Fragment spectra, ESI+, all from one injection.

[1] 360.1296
205.0862/139 [C12H13O3+]
217.0864/145 [C13H13O3+]
219.0658/129 [C12H11O4+]
219.1015/148 [C13H15O3+]
233.0814/255 [C13H13O4+]
235.0965/161 [C13H15O4+]
243.1017/136
251.0914/212 [C13H15O5+]
261.0759/300 [C14H13O5+ (CH9NO4 lost)]
261.1122/259
265.1069/148 [C14H17O5+ (CH5NO4 lost)]
279.0866/548 [C14H15O6+ (CH7NO3 lost)]
279.1228/279
289.0711/145 [C15H13O6+ (H9NO3 lost)]
289.1072/243
297.0973/477 [C14H17O7+ (CH5NO2 lost)]
307.0813/591 [C15H15O7+ (2 H2O + NH3 lost)]
307.1180/535
325.0920/999 [C15H17O8+ (H2O + NH3 lost)]
325.1288/610
343.1026/493 [C15H19O9+ (NH3 lost)]
343.1391/208
Ion C15H22NO9+, likely [M+NH4]+ of C15H18O9; structure open. tR 3.1 min.

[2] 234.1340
95.0858/52 [C7H11+]
97.0651/999 [C6H9O+]
111.0807/144 [C7H11O+]
139.0752/166 [C8H11O2+ (C2H9NO3 lost)]
157.0859/379 [C8H13O3+ (C2H7NO2 lost)]
Ion C10H20NO5+, likely [M+NH4]+ of C10H16O5; structure open. Class: Lactones. tR 3.2 min.

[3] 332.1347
163.0755/120 [C10H11O2+]
177.0908/188 [C11H13O2+]
189.0909/115 [C12H13O2+]
191.0701/118 [C11H11O3+]
205.0860/226 [C12H13O3+]
207.1018/142 [C12H15O3+]
209.0808/164 [C11H13O4+]
223.0967/205 [C12H15O4+]
233.0813/295 [C13H13O4+ (CH9NO4 lost)]
233.1171/172
237.0762/142 [C12H13O5+ (C2H9NO3 lost)]
251.0919/533 [C13H15O5+ (CH7NO3 lost)]
251.1283/122
261.0762/155 [C14H13O5+ (H9NO3 lost)]
261.1125/167
269.1022/465 [C13H17O6+ (CH5NO2 lost)]
279.0868/539 [C14H15O6+ (2 H2O + NH3 lost)]
279.1228/312
297.0975/999 [C14H17O7+ (H2O + NH3 lost)]
297.1336/344
315.1078/471 [C14H19O8+ (NH3 lost)]
315.1442/203
Ion C14H22NO8+, likely [M+NH4]+ of C14H18O8; structure open. tR 3.1 min.

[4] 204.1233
81.0700/94 [C6H9+]
99.0807/33
109.0650/975 [C7H9O+ (C2H9NO3 lost)]
111.0443/84 [C6H7O2+ (C3H11NO2 lost)]
123.0805/192 [C8H11O+ (CH7NO3 lost)]
127.0754/68 [C7H11O2+ (C2H7NO2 lost)]
141.0909/122 [C8H13O2+ (CH5NO2 lost)]
169.0858/999 [C9H13O3+ (H2O + NH3 lost)]
187.0963/81 [C9H15O4+ (NH3 lost)]
The ion is C9H18NO4+. Class: Lactones. tR 3.3 min.

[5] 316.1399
100.0760/348
103.0393/177 [C4H7O3+]
116.0708/227
123.1170/179 [C9H15+]
179.0702/394 [C10H11O3+]
189.0908/188 [C12H13O2+]
197.0806/167 [C10H13O4+]
198.1487/519 [C11H20NO2+]
207.1014/171 [C12H15O3+]
217.0862/258 [C13H13O3+ (CH9NO4 lost)]
219.1017/148 [C13H15O3+ (CH7NO4 lost)]
235.0968/485 [C13H15O4+ (CH7NO3 lost)]
245.0810/176 [C14H13O4+ (H9NO3 lost)]
253.1077/356 [C13H17O5+ (CH5NO2 lost)]
263.0921/560 [C14H15O5+ (2 H2O + NH3 lost)]
263.1280/152
281.0671/253
281.1028/999 [C14H17O6+ (H2O + NH3 lost)]
281.1383/182
299.0772/188
299.1134/799 [C14H19O7+ (NH3 lost)]
316.1407/192 [C14H22NO7+ (precursor)]
The ion is C14H22NO7+. tR 3.1 min.

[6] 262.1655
59.0493/43 [C3H7O+]
97.0651/238 [C6H9O+]
101.0600/730 [C5H9O2+]
109.0650/305 [C7H9O+]
111.0442/42 [C6H7O2+]
121.1012/108 [C9H13+]
123.0442/111 [C7H7O2+]
123.0805/206 [C8H11O+]
135.0803/76 [C9H11O+]
149.0961/61 [C10H13O+]
163.1117/55 [C11H15O+ (CH9NO4 lost)]
169.0495/177
169.0858/999 [C9H13O3+ (C3H11NO2 lost)]
181.0858/66 [C10H13O3+ (C2H11NO2 lost)]
187.0601/43
191.1064/78 [C12H15O2+ (H9NO3 lost)]
199.0964/125 [C10H15O4+ (C2H9NO lost)]
209.0812/49
209.1170/68 [C12H17O3+ (2 H2O + NH3 lost)]
227.0944/101
227.1279/774 [C12H19O4+ (H2O + NH3 lost)]
245.1023/112
Ion C12H24NO5+, likely [M+NH4]+ of C12H20O5; structure open. tR 3.3 min.

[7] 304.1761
101.0601/643 [C5H9O2+]
103.0393/798 [C4H7O3+]
109.0651/236 [C7H9O+]
111.0443/257 [C6H7O2+]
121.1013/333 [C9H13+]
123.0805/146 [C8H11O+]
125.0598/347 [C7H9O2+]
127.0754/999 [C7H11O2+]
129.0546/138 [C6H9O3+]
139.1116/526 [C9H15O+]
157.1224/182 [C9H17O2+]
165.0910/347 [C10H13O2+]
167.1066/394 [C10H15O2+]
169.0859/646 [C9H13O3+]
183.1015/118 [C10H15O3+]
185.1171/878 [C10H17O3+]
205.1223/169 [C13H17O2+ (CH9NO4 lost)]
223.0971/127 [C12H15O4+ (C2H11NO2 lost)]
251.1279/265 [C14H19O4+ (2 H2O + NH3 lost)]
269.1022/208
269.1383/427 [C14H21O5+ (H2O + NH3 lost)]
287.1488/406 [C14H23O6+ (NH3 lost)]
Ion C14H26NO6+, likely [M+NH4]+ of C14H22O6; structure open. tR 3.2 min.

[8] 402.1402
130.1590/348
202.1074/185 [C9H16NO4+]
231.1015/157 [C14H15O3+]
257.0813/151 [C15H13O4+]
259.0970/174 [C15H15O4+]
261.1116/146 [C15H17O4+]
275.0918/222 [C15H15O5+]
277.1074/133 [C15H17O5+]
285.1126/177
293.1025/200 [C15H17O6+]
303.0868/350 [C16H15O6+ (CH9NO4 lost)]
303.1232/270
321.0975/617 [C16H17O7+ (CH7NO3 lost)]
321.1337/256
331.0816/249 [C17H15O7+ (H9NO3 lost)]
331.1184/312
339.1082/354 [C16H19O8+ (CH5NO2 lost)]
349.0917/627 [C17H17O8+ (2 H2O + NH3 lost)]
349.1289/526
367.1023/999 [C17H19O9+ (H2O + NH3 lost)]
367.1402/437
385.1125/393 [C17H21O10+ (NH3 lost)]
Ion C17H24NO10+, likely [M+NH4]+ of C17H20O10; structure open. tR 3.1 min.

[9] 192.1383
58.0654/138 [C3H8N+]
105.0702/104 [C8H9+ (C4H9NO lost)]
133.0648/495 [C9H9O+ (C3H9N lost)]
146.0963/51 [C10H12N+ (C2H6O lost)]
192.1382/999 [C12H18NO+ (precursor)]
The ion is C12H18NO+. tR 3.1 min.
Chance of each structure for C12H18NO [M]+: (4-acetylphenyl)methyl-trimethylazanium, CC(=O)c1ccc(C[N+](C)(C)C)cc1 (30%); not listed (70%)

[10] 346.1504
74.0965/118
177.0910/149 [C11H13O2+]
191.1068/118 [C12H15O2+]
205.0860/159 [C12H13O3+]
219.1016/191 [C13H15O3+]
223.0968/142 [C12H15O4+]
237.1125/148 [C13H17O4+]
247.0968/333 [C14H15O4+ (CH9NO4 lost)]
251.0914/142 [C13H15O5+ (C2H9NO3 lost)]
265.0717/120 [C13H13O6+ (C2H11NO2 lost)]
265.1075/544 [C14H17O5+ (CH7NO3 lost)]
275.0919/221 [C15H15O5+ (H9NO3 lost)]
275.1281/122
283.0820/148 [C13H15O7+ (C2H9NO lost)]
283.1180/328 [C14H19O6+ (CH5NO2 lost)]
293.1024/586 [C15H17O6+ (2 H2O + NH3 lost)]
293.1384/199
311.0767/229
311.1132/999 [C15H19O7+ (H2O + NH3 lost)]
311.1491/187
329.0867/119
329.1236/368 [C15H21O8+ (NH3 lost)]
Ion C15H24NO8+, likely [M+NH4]+ of C15H20O8; structure open. tR 3.2 min.

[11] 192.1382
58.0653/138 [C3H8N+]
105.0701/102 [C8H9+ (C4H9NO lost)]
133.0647/510 [C9H9O+ (C3H9N lost)]
192.1381/999 [C12H18NO+ (precursor)]
The ion is C12H18NO+. tR 3.2 min.
Chance of each structure for C12H18NO [M]+: (4-acetylphenyl)methyl-trimethylazanium, CC(=O)c1ccc(C[N+](C)(C)C)cc1 (30%); not listed (70%)

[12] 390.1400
89.0599/999 [C4H9O2+]
90.0632/261
91.0639/163
133.0859/469 [C6H13O3+]
134.0893/221
135.0908/178
247.0964/137 [C14H15O4+]
263.0919/247 [C14H15O5+]
281.1025/148 [C14H17O6+]
291.0868/272 [C15H15O6+ (CH9NO4 lost)]
291.1228/199
309.0973/450 [C15H17O7+ (CH7NO3 lost)]
309.1334/174
319.0814/160 [C16H15O7+ (H9NO3 lost)]
319.1185/187
327.1082/219 [C15H19O8+ (CH5NO2 lost)]
337.0917/497 [C16H17O8+ (2 H2O + NH3 lost)]
337.1289/341
355.1023/648 [C16H19O9+ (H2O + NH3 lost)]
355.1396/249
373.1110/182 [C16H21O10+ (NH3 lost)]
373.2332/442
Ion C16H24NO10+, likely [M+NH4]+ of C16H20O10; structure open. tR 3.1 min.
Chance of each structure for C16H20O10 [M+NH4]+: Veranisatin C, COC(=O)C1(O)C2CC3(C(C)CC(O)C3(O)C13COC3=O)C(O)C(=O)O2 (7%); COC(=O)C1(O)C2CC3(C(O)C(=O)O2)C(C)C(O)CC3(O)C12COC2=O (4%); not listed (89%)

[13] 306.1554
83.0492/253 [C5H7O+]
97.0651/179 [C6H9O+]
109.0650/154 [C7H9O+]
123.0805/122 [C8H11O+]
127.0390/999 [C6H7O3+]
137.0960/131 [C9H13O+]
145.0496/766 [C6H9O4+]
165.0909/179 [C10H13O2+]
167.0702/321 [C9H11O3+]
169.0859/394 [C9H13O3+]
183.1014/141 [C10H15O3+]
185.0807/571 [C9H13O4+]
207.1016/140 [C12H15O3+ (CH9NO4 lost)]
225.0767/196 [C11H13O5+ (C2H11NO2 lost)]
225.1121/282 [C12H17O4+ (CH7NO3 lost)]
235.0965/122 [C13H15O4+ (H9NO3 lost)]
243.0860/140 [C11H15O6+ (C2H9NO lost)]
243.1227/391 [C12H19O5+ (CH5NO2 lost)]
253.1067/385 [C13H17O5+ (2 H2O + NH3 lost)]
271.0810/229
271.1170/268 [C13H19O6+ (H2O + NH3 lost)]
289.1277/264 [C13H21O7+ (NH3 lost)]
Ion C13H24NO7+, likely [M+NH4]+ of C13H20O7; structure open. tR 3.1 min.

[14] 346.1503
177.0907/160 [C11H13O2+]
205.0859/179 [C12H13O3+]
219.1019/208 [C13H15O3+]
223.0966/138 [C12H15O4+]
237.1124/130 [C13H17O4+]
247.0965/381 [C14H15O4+ (CH9NO4 lost)]
251.0918/161 [C13H15O5+ (C2H9NO3 lost)]
265.0712/211 [C13H13O6+ (C2H11NO2 lost)]
265.1073/547 [C14H17O5+ (CH7NO3 lost)]
269.1021/132 [C13H17O6+ (C2H7NO2 lost)]
275.0917/262 [C15H15O5+ (H9NO3 lost)]
275.1277/121
283.0819/239 [C13H15O7+ (C2H9NO lost)]
283.1179/343 [C14H19O6+ (CH5NO2 lost)]
293.0661/188
293.1021/641 [C15H17O6+ (2 H2O + NH3 lost)]
293.1380/185
311.0765/378
311.1129/999 [C15H19O7+ (H2O + NH3 lost)]
311.1488/180
329.0868/216
329.1234/407 [C15H21O8+ (NH3 lost)]
Ion C15H24NO8+, likely [M+NH4]+ of C15H20O8; structure open. tR 3.1 min.

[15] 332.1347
74.0965/331
163.0752/114 [C10H11O2+]
177.0909/130 [C11H13O2+]
189.0909/111 [C12H13O2+]
191.0701/118 [C11H11O3+]
205.0858/225 [C12H13O3+]
207.1015/119 [C12H15O3+]
209.0807/117 [C11H13O4+]
223.0968/218 [C12H15O4+]
233.0813/277 [C13H13O4+ (CH9NO4 lost)]
233.1169/175
251.0918/581 [C13H15O5+ (CH7NO3 lost)]
251.1282/137
261.0761/114 [C14H13O5+ (H9NO3 lost)]
261.1126/163
269.1024/412 [C13H17O6+ (CH5NO2 lost)]
279.0867/517 [C14H15O6+ (2 H2O + NH3 lost)]
279.1228/345
297.0973/999 [C14H17O7+ (H2O + NH3 lost)]
297.1335/367
315.1077/456 [C14H19O8+ (NH3 lost)]
315.1440/120
The ion is C14H22NO8+. tR 3.2 min.

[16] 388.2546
87.0442/37
89.0598/999 [C4H9O2+ (*CCOCCO)]
133.0858/600 [C6H13O3+ (*CCOCCOCCO)]
177.1119/193 [C8H17O4+ (*CCOCCOCCOCCO)]
221.1385/31
371.2274/304 [C16H35O9+ (NH3 lost)]
[M+NH4]+ of C16H34O9: Octaethylene glycol, OCCOCCOCCOCCOCCOCCOCCOCCO. Class: Organooxygen compounds. tR 3.2 min.
Chance of each structure for C16H34O9 [M+NH4]+: Octaethylene glycol, OCCOCCOCCOCCOCCOCCOCCOCCO (92%); not listed (8%)

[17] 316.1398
165.0910/107 [C10H13O2+]
175.0754/112 [C11H11O2+]
189.0908/164 [C12H13O2+]
191.1066/138 [C12H15O2+]
193.0860/135 [C11H13O3+]
207.1017/160 [C12H15O3+]
217.0864/216 [C13H13O3+ (CH9NO4 lost)]
217.1218/127
221.0816/107 [C12H13O4+ (C2H9NO3 lost)]
235.0967/496 [C13H15O4+ (CH7NO3 lost)]
235.1320/108
239.0913/105 [C12H15O5+ (C2H7NO2 lost)]
245.0806/112 [C14H13O4+ (H9NO3 lost)]
253.1072/423 [C13H17O5+ (CH5NO2 lost)]
263.0917/468 [C14H15O5+ (2 H2O + NH3 lost)]
263.1279/201
281.0669/117
281.1023/999 [C14H17O6+ (H2O + NH3 lost)]
281.1378/199
299.0766/109
299.1130/716 [C14H19O7+ (NH3 lost)]
316.1417/160 [C14H22NO7+ (precursor)]
Ion C14H22NO7+, likely [M+NH4]+ of C14H18O7; structure open. tR 3.2 min.

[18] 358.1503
74.0965/135
103.0394/124 [C4H7O3+]
189.0907/120 [C12H13O2+]
217.0865/136 [C13H13O3+]
231.1019/179 [C14H15O3+]
235.0968/150 [C13H15O4+]
249.1125/171 [C14H17O4+]
259.0972/302 [C15H15O4+ (CH9NO4 lost)]
263.0919/135 [C14H15O5+ (C2H9NO3 lost)]
277.0716/150 [C14H13O6+ (C2H11NO2 lost)]
277.1077/507 [C15H17O5+ (CH7NO3 lost)]
287.0920/150 [C16H15O5+ (H9NO3 lost)]
295.0822/158 [C14H15O7+ (C2H9NO lost)]
295.1183/305 [C15H19O6+ (CH5NO2 lost)]
305.1024/554 [C16H17O6+ (2 H2O + NH3 lost)]
305.1388/214
323.0766/256
323.1134/999 [C16H19O7+ (H2O + NH3 lost)]
323.1500/249
341.0864/189
341.1237/534 [C16H21O8+ (NH3 lost)]
358.1512/214 [C16H24NO8+ (precursor)]
Ion C16H24NO8+, likely [M+NH4]+ of C16H20O8; structure open. tR 3.2 min.

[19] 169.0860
79.0543/33
81.0700/312 [C6H9+ (C3H4O3 lost)]
99.0807/35
109.0650/999 [C7H9O+ (C2H4O2 lost)]
111.0442/116 [C6H7O2+ (C3H6O lost)]
123.0805/388 [C8H11O+ (CH2O2 lost)]
127.0754/39
141.0908/47 [C8H13O2+ (CO lost)]
169.0861/119 [C9H13O3+ (precursor)]
The ion is C9H13O3+. tR 3.1 min.

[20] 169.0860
79.0543/33
81.0700/320 [C6H9+ (C3H4O3 lost)]
99.0807/32
109.0650/999 [C7H9O+ (C2H4O2 lost)]
111.0442/114 [C6H7O2+ (C3H6O lost)]
123.0805/371 [C8H11O+ (CH2O2 lost)]
127.0753/38
141.0908/44 [C8H13O2+ (CO lost)]
169.0858/102 [C9H13O3+ (precursor)]
The ion is C9H13O3+. tR 3.3 min.

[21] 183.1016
83.0492/140 [C5H7O+]
95.0858/324 [C7H11+ (C3H4O3 lost)]
99.0444/501 [C5H7O2+ (C5H8O lost)]
99.0807/69 [C6H11O+ (C4H4O2 lost)]
109.0651/66 [C7H9O+ (C3H6O2 lost)]
109.1014/77 [C8H13+ (C2H2O3 lost)]
113.9639/291
119.0857/113 [C9H11+ (CH2O2 + H2O lost)]
123.0806/999 [C8H11O+ (C2H4O2 lost)]
125.0598/357 [C7H9O2+ (C3H6O lost)]
127.0754/104 [C7H11O2+ (C3H4O lost)]
131.9742/124
137.0596/99 [C8H9O2+ (C2H6O lost)]
137.0960/294 [C9H13O+ (CH2O2 lost)]
141.0909/147 [C8H13O2+ (C2H2O lost)]
141.9587/86
147.0805/89 [C10H11O+ (2 H2O lost)]
155.1067/155 [C9H15O2+ (CO lost)]
159.9691/112
165.0546/142
165.0910/487 [C10H13O2+ (H2O lost)]
183.1012/539 [C10H15O3+ (precursor)]
The ion is C10H15O3+. tR 3.2 min.

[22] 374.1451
229.0862/133 [C14H13O3+]
231.1014/156 [C14H15O3+]
233.0814/151 [C13H13O4+]
247.0966/236 [C14H15O4+]
265.1061/162 [C14H17O5+]
275.0919/404 [C15H15O5+ (CH9NO4 lost)]
279.0870/144 [C14H15O6+ (C2H9NO3 lost)]
293.0664/168 [C14H13O7+ (C2H11NO2 lost)]
293.1023/578 [C15H17O6+ (CH7NO3 lost)]
303.0869/283 [C16H15O6+ (H9NO3 lost)]
303.1230/168
311.0768/145 [C14H15O8+ (C2H9NO lost)]
311.1133/361 [C15H19O7+ (CH5NO2 lost)]
321.0606/140
321.0975/676 [C16H17O7+ (2 H2O + NH3 lost)]
321.1339/299
339.0704/264
339.1079/999 [C16H19O8+ (H2O + NH3 lost)]
339.1445/258
357.0807/139
357.1186/418 [C16H21O9+ (NH3 lost)]
374.1425/138 [C16H24NO9+ (precursor)]
Ion C16H24NO9+, likely [M+NH4]+ of C16H20O9; structure open. tR 3.1 min.

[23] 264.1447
97.0651/97 [C6H9O+]
99.0807/87 [C6H11O+]
103.0393/297 [C4H7O3+]
109.0651/174 [C7H9O+]
111.0442/60 [C6H7O2+]
115.0755/52 [C6H11O2+]
119.0856/54 [C9H11+]
121.1013/53 [C9H13+]
123.0805/157 [C8H11O+]
127.0754/234 [C7H11O2+]
145.0860/337 [C7H13O3+]
165.0912/81 [C10H13O2+ (CH9NO4 lost)]
169.0859/999 [C9H13O3+ (C2H9NO3 lost)]
183.1015/333 [C10H15O3+ (CH7NO3 lost)]
201.0753/148 [C9H13O5+ (C2H9NO lost)]
211.0968/137 [C11H15O4+ (2 H2O + NH3 lost)]
218.0803/57
218.1156/60
229.1077/184 [C11H17O5+ (H2O + NH3 lost)]
246.0747/93
246.1111/123
247.1182/98 [C11H19O6+ (NH3 lost)]
The ion is C11H22NO6+. tR 3.1 min.

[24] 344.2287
87.0442/44 [C4H7O2+]
89.0599/999 [C4H9O2+]
133.0859/681 [C6H13O3+]
177.1119/188 [C8H17O4+]
189.0908/40
217.0862/57
219.1019/46
221.0813/49
235.0969/72
245.0809/74
245.1172/50
247.0968/40
263.0912/166
263.1266/50
281.1015/147
291.0858/144
291.1221/109
309.0964/314
309.1326/126
327.1068/195
327.1430/53
327.2015/477 [C14H31O8+ (NH3 lost)]
heptaethylene glycol, OCCOCCOCCOCCOCCOCCOCCO or a close isomer (C14H30O8, [M+NH4]+). tR 3.1 min.
Chance of each structure for C14H30O8 [M+NH4]+: heptaethylene glycol, OCCOCCOCCOCCOCCOCCOCCO (15%); not listed (85%)

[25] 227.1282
93.0701/99 [C7H9+]
97.0651/113 [C6H9O+]
100.1124/212
107.0859/104 [C8H11+]
109.0651/332 [C7H9O+]
111.0443/121 [C6H7O2+]
113.0599/143 [C6H9O2+]
121.1013/396 [C9H13+]
123.0806/999 [C8H11O+]
125.0598/105 [C7H9O2+]
135.0804/279 [C9H11O+ (C3H8O3 lost)]
139.0753/104 [C8H11O2+ (C4H8O2 lost)]
149.0961/348 [C10H13O+ (C2H6O3 lost)]
163.0754/149 [C10H11O2+ (C2H8O2 lost)]
163.1116/218 [C11H15O+ (CH2O2 + H2O lost)]
167.0702/289 [C9H11O3+ (C3H8O lost)]
169.0859/692 [C9H13O3+ (C3H6O lost)]
181.0859/342 [C10H13O3+ (C2H6O lost)]
191.1065/253 [C12H15O2+ (2 H2O lost)]
209.0809/245
209.1162/125 [C12H17O3+ (H2O lost)]
227.1269/259 [C12H19O4+ (precursor)]
The ion is C12H19O4+. tR 3.3 min.

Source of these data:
Species named by the depositors: Cyanobacteria
Acquired on: Q Exactive
Study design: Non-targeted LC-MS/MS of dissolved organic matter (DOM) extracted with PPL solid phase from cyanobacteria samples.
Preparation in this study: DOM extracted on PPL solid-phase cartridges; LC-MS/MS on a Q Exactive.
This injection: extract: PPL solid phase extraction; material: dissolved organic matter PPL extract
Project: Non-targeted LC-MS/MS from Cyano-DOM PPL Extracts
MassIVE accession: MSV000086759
